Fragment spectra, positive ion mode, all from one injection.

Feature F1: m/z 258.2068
strong (>30%): 226.1796 [C13H24NO2+ loss of CH4O]
medium (5-30%): 163.1478 [C12H19+ loss of C2H9NO3] 173.1311 [C13H17+ loss of CH11NO3] 180.1740 [C12H22N+ loss of C2H6O3] 181.1584 [C12H21O+ loss of C2H7NO2] 198.1853 [C12H24NO+ loss of C2H4O2] 214.0415 228.0561 238.0401 242.0355
What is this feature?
C14H28NO3+; most likely C14H27NO3 as [M+H]+. No structure assigned. Confidence 0.98. tR 7.9 min.
Possible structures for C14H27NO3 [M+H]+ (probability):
- COC(=O)CCCCCCCCCCCC(N)=O (in silico) (0.08)
- 14-amino-14-oxotetradecanoic acid, NC(=O)CCCCCCCCCCCCC(=O)O (in silico) (0.03)
- not listed (0.89)

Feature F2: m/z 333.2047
strong (>30%): 333.2034 [C20H29O4+ precursor]
medium (5-30%): 173.1318 [C13H17+ loss of C7H12O4] 241.1943 [C18H25+ loss of C2H4O4] 269.1895 [C19H25O+ loss of CH2O2 + H2O] 287.1995 [C19H27O2+ loss of CH2O2] 315.1948 [C20H27O3+ loss of H2O]
weak (<5%): 203.1055 [C13H15O2+ loss of C7H14O2] 243.2104 [C18H27+ loss of C2H2O4] 259.2050 [C18H27O+ loss of C2H2O3] 273.1470 [C17H21O3+ loss of C3H8O]
What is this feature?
Ion formula C20H29O4+; adduct and structure open. Confidence 1.00. tR 7.5 min.

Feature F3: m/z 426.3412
strong (>30%): 59.0495 [C3H7O+] 101.0957 [C6H13O+] 117.0906 [C6H13O2+]
medium (5-30%): 83.0854 [C6H11+] 111.0801 [C7H11O+] 159.1367 [C9H19O2+] 175.1318 [C9H19O3+] 281.1349 307.1838 363.2128
Which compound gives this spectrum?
C21H48NO7+; most likely C21H44O7 as [M+NH4]+. No structure assigned. Confidence 0.95. tR 8.5 min.
Possible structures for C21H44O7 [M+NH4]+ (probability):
- CC(O)COC(C)COC(C)COC(C)COC(C)COC(C)COC(C)C (in silico) (0.10)
- CC(C)OC(C)COC(C)COC(C)COC(C)COC(C)COC(C)CO (0.05)
- not listed (0.85)

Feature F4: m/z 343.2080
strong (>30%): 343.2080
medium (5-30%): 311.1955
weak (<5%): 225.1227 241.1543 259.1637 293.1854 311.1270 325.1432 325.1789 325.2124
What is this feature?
No annotation. tR 7.2 min.

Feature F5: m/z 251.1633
strong (>30%): 251.1625 [C15H23O3+ precursor]
medium (5-30%): 109.1006 [C8H13+ loss of C7H10O3] 147.1164 [C11H15+ loss of C4H8O3] 191.1062 [C12H15O2+ loss of C3H8O] 191.1423 [C13H19O+ loss of C2H4O2] 205.1217 [C13H17O2+ loss of C2H6O] 205.1581 [C14H21O+ loss of CH2O2] 215.1425 [C15H19O+ loss of 2 H2O] 233.1170 233.1528 [C15H21O2+ loss of H2O]
Which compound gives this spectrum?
C15H23O3+; most likely C15H22O3 as [M+H]+. No structure assigned. Confidence 0.89. tR 7.2 min.

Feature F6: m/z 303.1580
strong (>30%): 303.1569 [C18H23O4+ precursor]
medium (5-30%): 161.0591 [C10H9O2+ loss of C8H14O2] 175.0748 [C11H11O2+ loss of C7H12O2] 243.1369 [C16H19O2+ loss of C2H4O2] 257.1529 [C17H21O2+ loss of CH2O2] 285.1477 [C18H21O3+ loss of H2O] 285.1839
weak (<5%): 187.0747 [C12H11O2+ loss of C6H12O2] 243.1018 [C15H15O3+ loss of C3H8O] 257.1888
Best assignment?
Ion formula C18H23O4+; adduct and structure open. Confidence 0.99. tR 8.0 min.

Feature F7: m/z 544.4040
strong (>30%): 59.0494 [C3H7O+] 103.0748 [C5H11O2+] 117.0905 [C6H13O2+] 161.1165 [C8H17O3+]
medium (5-30%): 99.0795 [C6H11O+] 101.0591 [C5H9O2+] 101.0954 [C6H13O+] 115.0749 [C6H11O2+] 175.1322 [C9H19O3+] 219.1587 [C11H23O4+]
Which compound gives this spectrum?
C26H58NO10+; most likely C26H54O10 as [M+NH4]+. No structure assigned. Confidence 0.98. tR 7.1 min.

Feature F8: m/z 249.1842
strong (>30%): 231.1738 [C16H23O+ loss of H2O] 249.1841 [C16H25O2+ precursor]
medium (5-30%): 109.0644 [C7H9O+ loss of C9H16O] 161.0957 [C11H13O+ loss of C5H12O] 191.1427 [C13H19O+ loss of C3H6O]
weak (<5%): 133.1008 175.1113 189.1270 [C13H17O+ loss of C3H8O] 189.1632 [C14H21+ loss of C2H4O2] 213.1633 [C16H21+ loss of 2 H2O]
Best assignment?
Ion formula C16H25O2+; adduct and structure open. Confidence 1.00. tR 8.0 min.

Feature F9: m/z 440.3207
strong (>30%): 59.0497 [C3H7O+] 115.0748 [C6H11O2+] 117.0905 [C6H13O2+]
medium (5-30%): 59.0467 97.0643 [C6H9O+] 99.0798 [C6H11O+] 173.1159 [C9H17O3+] 175.1322 [C9H19O3+] 233.1743 [C12H25O4+]
weak (<5%): 101.0955 [C6H13O+]
Annotation?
C21H46NO8+; most likely C21H42O8 as [M+NH4]+. No structure assigned. Confidence 0.96. tR 6.7 min.
Possible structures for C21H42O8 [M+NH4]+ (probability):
- CC(O)COC(C)COC(C)COC(C)COC(C)COC(C)COCC1CO1 (in silico) (0.11)
- CC(CO)OCC(C)OCC(C)OCC(C)OCC(C)OCC(C)OCC1CO1 (in silico) (0.04)
- not listed (0.85)

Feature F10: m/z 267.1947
strong (>30%): 249.1841 [C16H25O2+ loss of H2O] 267.1942 [C16H27O3+ precursor]
medium (5-30%): 235.1322 249.1489
weak (<5%): 95.0862 [C7H11+ loss of C9H16O3] 100.0752 107.0851 [C8H11+ loss of C8H16O3] 109.0643 [C7H9O+ loss of C9H18O2] 109.1006 [C8H13+ loss of C8H14O3] 193.1579 [C13H21O+ loss of C3H6O2]
Which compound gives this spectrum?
Ion formula C16H27O3+; adduct and structure open. Confidence 1.00. tR 8.0 min.

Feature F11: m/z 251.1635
strong (>30%): 251.1619 [C15H23O3+ precursor]
medium (5-30%): 177.0902 [C11H13O2+ loss of C4H10O] 191.1062 [C12H15O2+ loss of C3H8O] 191.1423 [C13H19O+ loss of C2H4O2] 193.1218 [C12H17O2+ loss of C3H6O] 205.1578 [C14H21O+ loss of CH2O2] 219.0647 219.1012 233.1178 233.1521 [C15H21O2+ loss of H2O]
What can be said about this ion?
C15H23O3+; most likely C15H22O3 as [M+H]+. No structure assigned. Confidence 0.90. tR 6.7 min.

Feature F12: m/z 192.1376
strong (>30%): 192.1375 [C12H18NO+ precursor]
medium (5-30%): 119.0487 [C8H7O+ loss of C4H11N]
weak (<5%): 100.0752 [C5H10NO+ loss of C7H8] 174.0905
Annotation?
Ion formula C12H18NO+; adduct and structure open. Confidence 1.00. tR 6.9 min.

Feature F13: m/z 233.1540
strong (>30%): 233.1523 [C15H21O2+ precursor]
medium (5-30%): 173.0960 [C12H13O+ loss of C3H8O] 173.1319 [C13H17+ loss of C2H4O2] 175.1114 [C12H15O+ loss of C3H6O] 187.1475 [C14H19+ loss of CH2O2] 215.1059 215.1426 [C15H19O+ loss of H2O]
weak (<5%): 159.1166 [C12H15+ loss of C3H6O2] 191.1060 [C12H15O2+ loss of C3H6] 215.1783
What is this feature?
Ion formula C15H21O2+; adduct and structure open. Confidence 1.00. tR 8.3 min.

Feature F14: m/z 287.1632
strong (>30%): 159.0801 [C11H11O+ loss of C7H12O2] 287.1635 [C18H23O3+ precursor]
medium (5-30%): 171.0800 [C12H11O+ loss of C6H12O2] 185.0957 [C13H13O+ loss of C5H10O2] 241.1582 [C17H21O+ loss of CH2O2]
weak (<5%): 160.0835 223.1477 269.1530
What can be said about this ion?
Ion formula C18H23O3+; adduct and structure open. Likely class: Prenol lipids. Confidence 1.00. tR 8.4 min.

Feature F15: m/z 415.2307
strong (>30%): 125.0958 [C8H13O+] 189.1118 [C9H17O4+] 415.2291 [C21H35O8+ precursor]
medium (5-30%): 83.0851 [C6H11+] 97.1008 [C7H13+] 107.0852 [C8H11+] 143.1063 [C8H15O2+] 171.1014 [C9H15O3+] 227.1275 [C12H19O4+ loss of C9H16O4] 229.1407
What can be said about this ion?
Ion formula C21H35O8+; adduct and structure open. Confidence 0.96. tR 6.8 min.

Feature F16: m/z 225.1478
strong (>30%): 183.1373 [C11H19O2+ loss of C2H2O] 225.1479 [C13H21O3+ precursor]
medium (5-30%): 147.1163 [C11H15+ loss of C2H6O3] 151.0748 [C9H11O2+ loss of C4H10O] 165.0904 [C10H13O2+ loss of C3H8O] 165.1268 [C11H17O+ loss of C2H4O2] 179.1423 [C12H19O+ loss of CH2O2] 193.0852 193.1215 [C12H17O2+ loss of CH4O] 207.1372 [C13H19O2+ loss of H2O]
Which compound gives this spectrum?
Ion formula C13H21O3+; adduct and structure open. Confidence 1.00. tR 6.8 min.

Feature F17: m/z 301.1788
strong (>30%): 255.1738 [C18H23O+ loss of CH2O2] 301.1788 [C19H25O3+ precursor]
medium (5-30%): 109.1008 [C8H13+ loss of C11H12O3] 131.0852 [C10H11+ loss of C9H14O3]
weak (<5%): 143.0849 [C11H11+ loss of C8H14O3] 173.0956 [C12H13O+ loss of C7H12O2] 191.0696 [C11H11O3+ loss of C8H14] 241.1222 [C16H17O2+ loss of C3H8O] 241.1575 [C17H21O+ loss of C2H4O2] 283.1688 [C19H23O2+ loss of H2O]
Identity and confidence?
Ion formula C19H25O3+; adduct and structure open. Confidence 1.00. tR 8.4 min.

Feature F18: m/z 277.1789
strong (>30%): 231.1737 [C16H23O+ loss of CH2O2] 277.1789 [C17H25O3+ precursor]
medium (5-30%): 123.0800 [C8H11O+ loss of C9H14O2] 213.1631 [C16H21+ loss of CH2O2 + H2O] 259.1686 [C17H23O2+ loss of H2O]
weak (<5%): 109.0643 [C7H9O+ loss of C10H16O2] 121.1008 [C9H13+ loss of C8H12O3] 217.1218 [C14H17O2+ loss of C3H8O] 235.1684 [C15H23O2+ loss of C2H2O] 259.1321
Best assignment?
Ion formula C17H25O3+; adduct and structure open. Confidence 1.00. tR 7.0 min.

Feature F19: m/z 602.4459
strong (>30%): 59.0498 [C3H7O+] 103.0749 [C5H11O2+] 117.0906 [C6H13O2+] 161.1166 [C8H17O3+]
medium (5-30%): 59.0468 87.0804 [C5H11O+] 101.0600 [C5H9O2+] 115.0753 [C6H11O2+] 214.2520 [C14H32N+] 219.1587 [C11H23O4+]
Identity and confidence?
C29H64NO11+; most likely C29H60O11 as [M+NH4]+. No structure assigned. Confidence 0.96. tR 7.8 min.

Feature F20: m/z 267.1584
strong (>30%): 231.1374 [C15H19O2+ loss of 2 H2O] 249.1474 [C15H21O3+ loss of H2O] 249.1834 267.1568 [C15H23O4+ precursor]
medium (5-30%): 189.1268 [C13H17O+ loss of C2H6O3] 207.1010 [C12H15O3+ loss of C3H8O] 207.1370 [C13H19O2+ loss of C2H4O2] 221.1528 [C14H21O2+ loss of CH2O2] 225.1275 235.1323 [C14H19O3+ loss of CH4O]
Which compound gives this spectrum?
Ion formula C15H23O4+; adduct and structure open. Confidence 0.99. tR 6.7 min.
Possible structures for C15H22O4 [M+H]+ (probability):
- CC1=COC2OC3(C)CCC4C(C)CCC1C24OO3 (0.44)
- Mycosphine C, CCC(C)C1=C(OC)C(=O)C(C)(CC)C(=O)C1=CO (0.03)
- not listed (0.53)

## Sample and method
Source given for the study: environmental samples
Mass spectrometer: LTQ Orbitrap Elite
Study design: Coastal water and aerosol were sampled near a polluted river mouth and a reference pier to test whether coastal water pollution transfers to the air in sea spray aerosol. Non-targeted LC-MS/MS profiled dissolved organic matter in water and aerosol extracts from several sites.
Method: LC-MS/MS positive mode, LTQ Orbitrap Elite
Setting: coastal air
Material: aerosol
Latitude and longitude as deposited: 32.63 N, 117.14 W
Data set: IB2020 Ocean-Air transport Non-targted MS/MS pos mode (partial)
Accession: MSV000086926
